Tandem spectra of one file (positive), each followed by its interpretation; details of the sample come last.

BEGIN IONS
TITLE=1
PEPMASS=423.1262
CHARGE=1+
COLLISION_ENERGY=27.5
261.0734 100 C12H14NaO5+
423.1233 38 precursor
113.0576 9 C4H10NaO2+
167.0704 5 C9H11O3+
123.0442 4
91.0547 4
86.0972 4
70.0666 3
313.1068 3
191.0334 3
84.0814 2
249.1029 2
105.0703 2
262.0772 2
81.0342 2
69.0350 2
85.0299 2
193.0399 2
70.0311 2
120.0819 2
END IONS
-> C18H24NaO10+; most likely C18H24O10 as [M+Na]+. No structure assigned.

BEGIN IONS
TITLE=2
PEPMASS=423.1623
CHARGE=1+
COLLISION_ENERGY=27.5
423.1622 100 precursor
379.1722 29 C18H28NaO7+ (loss of CO2)
107.0860 14 C8H11+
289.0535 13 C9H14NaO9+
93.0704 10 C7H9+
287.0369 8 C9H12NaO9+
91.0546 7 C7H7+
105.0702 5 C8H9+
245.0639 5 C8H14NaO7+
81.0706 5 C6H9+
337.1545 5
137.0599 4 C8H9O2+
135.1168 4 C10H15+
95.0860 4 C7H11+
243.0474 4 C8H12NaO7+
79.0547 4 C6H7+
95.0496 4 C6H7O+
67.0549 4 C5H7+
69.0705 4 C5H9+
201.0374 3 C6H10NaO6+
107.0493 3 C7H7O+
109.1015 3 C8H13+
END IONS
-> C19H28NaO9+; most likely C19H28O9 as [M+Na]+. No structure assigned.

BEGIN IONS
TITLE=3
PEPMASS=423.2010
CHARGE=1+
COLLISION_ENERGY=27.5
175.1484 100 C13H19+
133.1014 62 C10H13+
119.0859 60 C9H11+
173.1328 18 C13H17+
69.0343 17 C4H5O+
147.1169 17 C11H15+
105.0704 14 C8H9+
423.2051 14 precursor
121.1015 13 C9H13+
85.0291 12 C4H5O2+
145.1013 12 C11H13+
107.0860 11 C8H11+
95.0861 10 C7H11+
91.0549 10 C7H7+
97.0291 9 C5H5O2+
131.0858 9 C10H11+
69.0707 8 C5H9+
87.0085 8 C3H3O3+
177.1640 8 C13H21+
187.1486 7 C14H19+
405.1891 7
127.0396 7 C6H7O3+
END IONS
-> Ion formula C22H31O8+; adduct and structure open.

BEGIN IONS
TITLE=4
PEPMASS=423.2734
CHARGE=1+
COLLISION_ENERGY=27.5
179.1431 100 C12H19O+
81.0706 72 C6H9+
331.2632 62 C22H35O2+ (loss of C2H4O4)
123.0807 59 C8H11O+
67.0550 58 C5H7+
95.0861 57 C7H11+
93.0704 53 C7H9+
79.0549 40 C6H7+
81.0341 33 C5H5O+
109.0651 33 C7H9O+
105.0703 31 C8H9+
107.0859 30 C8H11+
91.0548 30 C7H7+
119.0859 28 C9H11+
121.1015 25 C9H13+
133.1010 24 C10H13+
55.0551 23 C4H7+
69.0343 23 C4H5O+
69.0707 22 C5H9+
109.1015 21 C8H13+
261.2217 18 C18H29O+
349.2742 18 C22H37O3+ (loss of C2H2O3)
END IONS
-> Ion formula C24H39O6+; adduct and structure open.

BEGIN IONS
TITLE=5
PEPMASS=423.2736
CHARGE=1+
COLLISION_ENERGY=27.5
67.0551 100 C5H7+
81.0706 91 C6H9+
93.0704 78 C7H9+
95.0861 59 C7H11+
79.0549 55 C6H7+
81.0342 46 C5H5O+
105.0703 42 C8H9+
91.0548 42 C7H7+
69.0343 36 C4H5O+
121.1015 34 C9H13+
107.0860 33 C8H11+
55.0551 30 C4H7+
133.1013 30 C10H13+
131.0857 29 C10H11+
109.1016 27 C8H13+
119.0858 27 C9H11+
261.2214 26 C18H29O+
135.1171 25 C10H15+
69.0706 24 C5H9+
85.0290 23 C4H5O2+
147.1169 21 C11H15+
145.1013 20 C11H13+
END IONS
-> Ion formula C24H39O6+; adduct and structure open.

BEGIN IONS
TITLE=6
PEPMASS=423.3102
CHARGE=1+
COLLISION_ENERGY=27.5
423.3102 100 precursor
123.0806 62 C8H11O+
331.2629 37 C22H35O2+ (loss of C3H8O3)
179.1431 22 C12H19O+
95.0860 14 C7H11+
81.0705 14 C6H9+
109.0652 13 C7H9O+
69.0706 12 C5H9+
135.0806 12 C9H11O+
349.2731 11 C22H37O3+ (loss of C3H6O2)
67.0551 10 C5H7+
93.0704 9 C7H9+
107.0858 9 C8H11+
119.0856 9 C9H11+
55.0551 8 C4H7+
105.0701 7 C8H9+
121.1013 6 C9H13+
79.0549 6 C6H7+
83.0862 6 C6H11+
109.1017 6 C8H13+
133.1012 5 C10H13+
303.2676 5 C21H35O+
END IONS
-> C25H43O5+; most likely C25H42O5 as [M+H]+. No structure assigned.
Ranked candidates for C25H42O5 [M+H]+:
- 0.16 CCCCCc1oc(C=CCCCCCCCCC(=O)OCC(O)CO)c(C)c1C (in silico)
- 0.84 other

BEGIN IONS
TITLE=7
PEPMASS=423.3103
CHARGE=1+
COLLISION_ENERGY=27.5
423.3105 100 precursor
179.1430 83 C12H19O+
331.2629 41 C22H35O2+ (loss of C3H8O3)
123.0806 32 C8H11O+
109.0652 18 C7H9O+
81.0705 12 C6H9+
95.0861 10 C7H11+
93.0704 9 C7H9+
135.0804 8 C9H11O+
107.0860 8 C8H11+
67.0550 7 C5H7+
105.0701 5 C8H9+
79.0549 5 C6H7+
69.0706 5 C5H9+
57.0708 5 C4H9+
119.0860 5 C9H11+
91.0549 5 C7H7+
121.1014 4 C9H13+
55.0551 4 C4H7+
71.0862 4 C5H11+
109.1016 4 C8H13+
145.1011 3
END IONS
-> C25H43O5+; most likely C25H42O5 as [M+H]+. No structure assigned.
Ranked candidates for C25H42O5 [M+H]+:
- 0.16 CCCCCc1oc(C=CCCCCCCCCC(=O)OCC(O)CO)c(C)c1C (in silico)
- 0.84 other

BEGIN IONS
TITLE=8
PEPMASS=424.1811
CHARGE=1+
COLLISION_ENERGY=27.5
176.1282 100 C8H18NO3+
71.0863 16 C5H11+
88.1127 14 C5H14N+
158.1177 10 C8H16NO2+
88.0399 5 C3H6NO2+
85.0291 5 C4H5O2+
81.0341 4
61.0292 3
70.0660 3
106.0503 3
69.0343 3
97.0289 3
127.0394 2
109.0284 2
END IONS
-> C17H30NO11+; most likely C17H29NO11 as [M+H]+. No structure assigned.

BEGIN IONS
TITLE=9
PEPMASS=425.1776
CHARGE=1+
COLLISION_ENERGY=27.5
289.0528 100 C9H14NaO9+
287.0371 86 C9H12NaO9+
425.1779 79 precursor
243.0477 12 C8H12NaO7+
245.0632 10 C8H14NaO7+
381.1892 7 C18H30NaO7+ (loss of CO2)
81.0704 5 C6H9+
203.0524 3
271.0423 3
END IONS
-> C19H30NaO9+; most likely C19H30O9 as [M+Na]+. No structure assigned.
Ranked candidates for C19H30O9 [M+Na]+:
- 0.49 C=CC(C)(CCC=C(C)C)OC1OC(COC(=O)CC(=O)O)C(O)C(O)C1O
- 0.18 CC(C)=CCCC(C)=CCOC1OC(COC(=O)CC(=O)O)C(O)C(O)C1O
- 0.33 other

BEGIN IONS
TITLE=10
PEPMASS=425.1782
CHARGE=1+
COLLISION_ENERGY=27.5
287.0373 100 C9H12NaO9+
289.0529 96 C9H14NaO9+
425.1780 88 precursor
243.0477 14 C8H12NaO7+
245.0631 10 C8H14NaO7+
381.1881 7 C18H30NaO7+ (loss of CO2)
119.0192 6
81.0706 5 C6H9+
161.0295 3
201.0372 2
229.0167 2
95.0859 2
187.0086 2
271.0428 2
143.0189 2
END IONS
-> C19H30NaO9+; most likely C19H30O9 as [M+Na]+. No structure assigned.
Ranked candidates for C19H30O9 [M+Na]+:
- 0.49 C=CC(C)(CCC=C(C)C)OC1OC(COC(=O)CC(=O)O)C(O)C(O)C1O
- 0.18 CC(C)=CCCC(C)=CCOC1OC(COC(=O)CC(=O)O)C(O)C(O)C1O
- 0.33 other

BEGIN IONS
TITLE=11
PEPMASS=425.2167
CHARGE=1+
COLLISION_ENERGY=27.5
121.1014 100 C9H13+
95.0860 85 C7H11+
107.0859 76 C8H11+
177.1639 66 C13H21+
93.0704 60 C7H9+
81.0705 57 C6H9+
119.0858 53 C9H11+
105.0703 50 C8H9+
85.0290 47 C4H5O2+
135.1168 46 C10H15+
133.1013 46 C10H13+
69.0343 41 C4H5O+
91.0548 40 C7H7+
67.0550 34 C5H7+
123.1170 34 C9H15+
127.0391 33 C6H7O3+
79.0549 32 C6H7+
81.0341 29 C5H5O+
109.1015 26 C8H13+
69.0707 25 C5H9+
87.0081 24 C3H3O3+
175.1479 24 C13H19+
END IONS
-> C22H33O8+; most likely C22H32O8 as [M+H]+. No structure assigned.

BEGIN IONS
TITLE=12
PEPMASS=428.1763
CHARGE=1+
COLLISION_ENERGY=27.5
85.0290 100 C4H5O2+
127.0391 85 C6H7O3+
105.0185 63 C3H5O4+
97.0289 45 C5H5O2+
87.0082 39 C3H3O3+
109.0288 38 C6H5O2+
81.0342 36 C5H5O+
69.0342 35 C4H5O+
70.0659 31
145.0495 29 C6H9O4+
159.0288 22 C6H7O5+
231.0495 19 C9H11O7+
99.0446 17 C5H7O2+
117.0912 17 C6H13O2+
71.0500 14 C4H7O+
86.0970 13
73.0292 11 C3H5O2+
84.0814 10
57.0344 10 C3H5O+
84.0452 10
127.0756 10 C7H11O2+
55.0186 10 C3H3O+
END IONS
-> Ion formula C16H30NO12+; adduct and structure open.

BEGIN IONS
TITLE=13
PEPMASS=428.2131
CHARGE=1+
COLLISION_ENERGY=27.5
163.1330 100 C8H19O3+
85.0291 28 C4H5O2+
107.0708 28 C4H11O3+
89.0603 26 C4H9O2+
127.0392 18 C6H7O3+
69.0343 13 C4H5O+
81.0342 13 C5H5O+
97.0289 12 C5H5O2+
87.0083 12 C3H3O3+
101.0966 12 C6H13O+
109.0288 11 C6H5O2+
105.0188 9 C3H5O4+
57.0708 9 C4H9+
145.0497 8 C6H9O4+
55.0552 7 C4H7+
159.0289 6 C6H7O5+
99.0447 5 C5H7O2+
55.0188 4
57.0344 3
231.0508 3
73.0292 3
83.0864 3
END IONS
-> C17H34NO11+; most likely C17H30O11 as [M+NH4]+. No structure assigned. Class: Organooxygen compounds.
Ranked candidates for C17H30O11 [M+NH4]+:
- 0.22 CCCCOCCOCCOC1OC(COC(=O)CC(=O)O)C(O)C(O)C1O (in silico)
- 0.78 other

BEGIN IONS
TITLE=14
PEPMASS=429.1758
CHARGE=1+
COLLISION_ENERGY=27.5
163.1118 100 C11H15O+
85.0290 43 C4H5O2+
127.0392 37 C6H7O3+
69.0343 24 C4H5O+
81.0341 24 C5H5O+
109.0288 21 C6H5O2+
95.0497 16 C6H7O+
87.0083 15 C3H3O3+
105.0187 14 C3H5O4+
145.0496 14 C6H9O4+
145.1011 13 C11H13+
121.1015 12 C9H13+
97.0288 12 C5H5O2+
159.0288 12 C6H7O5+
105.0702 12 C8H9+
93.0704 11 C7H9+
107.0859 11 C8H11+
99.0446 8 C5H7O2+
231.0505 7 C9H11O7+
91.0546 7 C7H7+
223.1323 7 C13H19O3+
70.0659 6
END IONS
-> C20H29O10+; most likely C20H28O10 as [M+H]+. No structure assigned.

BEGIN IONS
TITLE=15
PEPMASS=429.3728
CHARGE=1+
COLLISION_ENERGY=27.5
165.0911 100 C10H13O2+
429.3722 35 precursor
57.0708 21 C4H9+
163.1117 19 C11H15O+
149.0961 18 C10H13O+
137.0960 14 C9H13O+
71.0863 14 C5H11+
177.0912 12 C11H13O2+
191.1067 11 C12H15O2+
205.1223 9 C13H17O2+
109.1016 9 C8H13+
81.0706 8 C6H9+
95.0861 8 C7H11+
107.0860 7 C8H11+
85.1018 7 C6H13+
67.0550 6 C5H7+
135.0804 6 C9H11O+
175.1118 6 C12H15O+
119.0858 6 C9H11+
219.1386 5 C14H19O2+
69.0707 5 C5H9+
55.0551 5 C4H7+
END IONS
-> Ion formula C29H49O2+; adduct and structure open. Class: Prenol lipids.

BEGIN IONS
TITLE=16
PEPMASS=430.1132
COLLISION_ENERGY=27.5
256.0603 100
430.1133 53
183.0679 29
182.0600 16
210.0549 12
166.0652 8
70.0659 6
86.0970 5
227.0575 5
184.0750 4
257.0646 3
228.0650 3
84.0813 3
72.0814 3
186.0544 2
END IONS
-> Unassigned.

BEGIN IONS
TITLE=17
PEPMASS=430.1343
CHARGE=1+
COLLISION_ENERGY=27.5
123.0443 100 C7H7O2+
164.0705 94 C9H10NO2+
192.0655 91 C10H10NO3+
95.0497 81 C6H7O+
220.0602 80 C11H10NO4+
238.0708 77 C11H12NO5+
111.0444 73 C6H7O2+
83.0498 65 C5H7O+
430.1365 60 precursor
163.0390 57 C9H7O3+
412.1234 55 C18H22NO10+ (loss of H2O)
139.0390 53 C7H7O3+
147.0439 40 C9H7O2+
149.0232 39 C8H5O3+
146.0597 38 C9H8NO+
176.0708 38 C10H10NO2+
179.0340 36 C9H7O4+
194.0450 36 C9H8NO4+
133.0285 36 C8H5O2+
84.0449 34 C4H6NO+
174.0546 34 C10H8NO2+
194.0815 33 C10H12NO3+
END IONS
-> Ion formula C18H24NO11+; adduct and structure open.

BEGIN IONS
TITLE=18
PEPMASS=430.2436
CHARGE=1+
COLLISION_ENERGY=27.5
250.1804 100 C15H24NO2+
108.0811 88 C7H10N+
176.1070 60 C11H14NO+
232.1694 37 C15H22NO+
86.0970 29 C5H12N+
430.2453 22 precursor
207.1383 18 C13H19O2+
95.0862 18 C7H11+
123.0807 16 C8H11O+
85.0290 15 C4H5O2+
70.0658 14 C4H8N+
121.1016 14 C9H13+
119.0858 14 C9H11+
412.2308 13
107.0857 13 C8H11+
110.0604 11 C6H8NO+
84.0813 11 C5H10N+
149.0961 10 C10H13O+
268.1910 10 C15H26NO3+
147.1168 10 C11H15+
67.0549 10 C5H7+
69.0341 9 C4H5O+
END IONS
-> Ion formula C21H36NO8+; adduct and structure open.

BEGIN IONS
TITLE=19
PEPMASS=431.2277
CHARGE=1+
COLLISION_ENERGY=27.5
81.0705 100 C6H9+
269.1746 89 C15H25O4+
93.0704 78 C7H9+
67.0550 76 C5H7+
149.1325 71 C11H17+
61.0292 67 C2H5O2+
85.0291 58 C4H5O2+
195.1380 49 C12H19O2+
97.0289 47 C5H5O2+
79.0549 46 C6H7+
107.0859 41 C8H11+
69.0343 37 C4H5O+
159.1170 33 C12H15+
91.0547 33 C7H7+
69.0706 31 C5H9+
73.0291 31 C3H5O2+
91.0395 30 C3H7O3+
95.0859 30 C7H11+
81.0343 29 C5H5O+
121.1013 28 C9H13+
127.0392 27 C6H7O3+
57.0344 26 C3H5O+
END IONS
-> Ion formula C21H35O9+; adduct and structure open.

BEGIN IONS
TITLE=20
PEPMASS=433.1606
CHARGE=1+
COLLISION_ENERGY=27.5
255.1126 100 C15H15N2O2+
283.1075 44 C16H15N2O3+
227.1178 26 C14H15N2O+
241.0972 13 C14H13N2O2+
240.0888 12 C14H12N2O2+•
433.1588 8 precursor
212.0919 7 C10H14NO4+
415.1505 7 C21H23N2O7+ (loss of H2O)
210.0911 7 C14H12NO+
199.1228 6 C13H15N2+
81.0704 5 C6H9+
301.1189 4 C16H17N2O4+
85.0291 4 C4H5O2+
211.0855 4
397.1389 4
67.0551 4
95.0859 4
198.0784 3
213.1029 3
71.0498 3
256.1182 3
69.0341 3
END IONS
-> Ion C21H25N2O8+; neutral C21H24N2O8, RDBE 11; structure open.

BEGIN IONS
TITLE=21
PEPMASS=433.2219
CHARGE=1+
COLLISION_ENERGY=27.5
433.2207 100 precursor
105.0702 94 C8H9+
119.0858 88 C9H11+
201.1637 87 C15H21+
145.1011 84 C11H13+
81.0705 83 C6H9+
93.0704 78 C7H9+
95.0861 73 C7H11+
107.0859 70 C8H11+
159.1169 62 C12H15+
69.0343 61 C4H5O+
147.1166 59 C11H15+
131.0856 58 C10H11+
157.1013 58 C12H13+
329.2109 55 C21H29O3+
311.2006 55 C21H27O2+
91.0548 52 C7H7+
121.1015 50 C9H13+
415.2100 46
79.0548 45 C6H7+
109.1015 41 C8H13+
173.1326 41 C13H17+
END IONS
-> Ion formula C24H33O7+; adduct and structure open.

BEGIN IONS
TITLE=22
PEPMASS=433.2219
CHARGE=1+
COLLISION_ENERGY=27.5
105.0702 100 C8H9+
119.0858 91 C9H11+
81.0706 90 C6H9+
93.0704 70 C7H9+
433.2210 67 precursor
107.0860 66 C8H11+
91.0548 65 C7H7+
159.1170 60 C12H15+
95.0862 60 C7H11+
311.2007 58 C21H27O2+
131.0859 57 C10H11+
147.1170 57 C11H15+
67.0550 53 C5H7+
143.0857 52 C11H11+
145.1011 51 C11H13+
83.0498 51 C5H7O+
329.2108 50 C21H29O3+
157.1013 48 C12H13+
69.0343 48 C4H5O+
133.1012 45 C10H13+
121.1012 44 C9H13+
79.0548 41 C6H7+
END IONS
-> Ion formula C24H33O7+; adduct and structure open.

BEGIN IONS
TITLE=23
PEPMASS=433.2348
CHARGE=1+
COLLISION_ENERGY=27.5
98.9846 100 H4O4P+
335.2578 83 C21H35O3+ (loss of H3PO4)
81.0706 65 C6H9+
67.0550 60 C5H7+
261.2213 55 C18H29O+
95.0861 50 C7H11+
93.0704 49 C7H9+
79.0549 35 C6H7+
107.0859 30 C8H11+
109.1015 24 C8H13+
121.1014 21 C9H13+
173.0211 19 C3H10O6P+
243.2105 17 C18H27+
91.0548 17 C7H7+
135.1168 16 C10H15+
131.0854 13 C10H11+
149.1325 13 C11H17+
105.0703 12 C8H9+
57.0343 12 C3H5O+
119.0857 12 C9H11+
147.1169 11 C11H15+
155.0106 11 C3H8O5P+
END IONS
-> C21H38O7P+; most likely C21H37O7P as [M+H]+. No structure assigned. Class: Glycerophospholipids.

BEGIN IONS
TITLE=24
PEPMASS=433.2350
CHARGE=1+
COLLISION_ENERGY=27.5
98.9846 100 H4O4P+
261.2213 68 C18H29O+
81.0706 44 C6H9+
335.2578 43 C21H35O3+ (loss of H3PO4)
67.0550 42 C5H7+
95.0860 37 C7H11+
93.0704 33 C7H9+
79.0549 30 C6H7+
107.0860 29 C8H11+
121.1015 19 C9H13+
173.0215 19 C3H10O6P+
155.0104 18 C3H8O5P+
109.1016 17 C8H13+
243.2104 17 C18H27+
91.0548 16 C7H7+
135.1168 14 C10H15+
149.1325 13 C11H17+
119.0857 13 C9H11+
131.0856 13 C10H11+
159.1168 12 C12H15+
105.0705 12 C8H9+
145.1014 12 C11H13+
END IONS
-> C21H38O7P+; most likely C21H37O7P as [M+H]+. No structure assigned. Class: Glycerophospholipids.

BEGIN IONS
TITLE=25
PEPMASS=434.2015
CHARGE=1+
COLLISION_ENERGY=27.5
85.0290 100 C4H5O2+
127.0391 68 C6H7O3+
81.0342 42 C5H5O+
69.0343 41 C4H5O+
109.0288 37 C6H5O2+
87.0082 37 C3H3O3+
97.0288 35 C5H5O2+
105.0186 33 C3H5O4+
93.0704 28 C7H9+
145.0496 27 C6H9O4+
159.0288 27 C6H7O5+
81.0705 27 C6H9+
133.1012 24 C10H13+
99.0445 21 C5H7O2+
105.0704 17 C8H9+
55.0187 13 C3H3O+
181.0498 13 C9H9O4+
53.0394 12 C4H5+
91.0548 11 C7H7+
79.0548 10 C6H7+
151.1116 10 C10H15O+
231.0499 9 C9H11O7+
END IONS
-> C19H32NO10+; most likely C19H28O10 as [M+NH4]+. No structure assigned. Class: Prenol lipids.

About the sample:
Study organism: Hemerocallis fulva
MS platform: Q Exactive
Title: Reference metabolome of Hemerocallis fulva, several tissues, redundant spectra removed
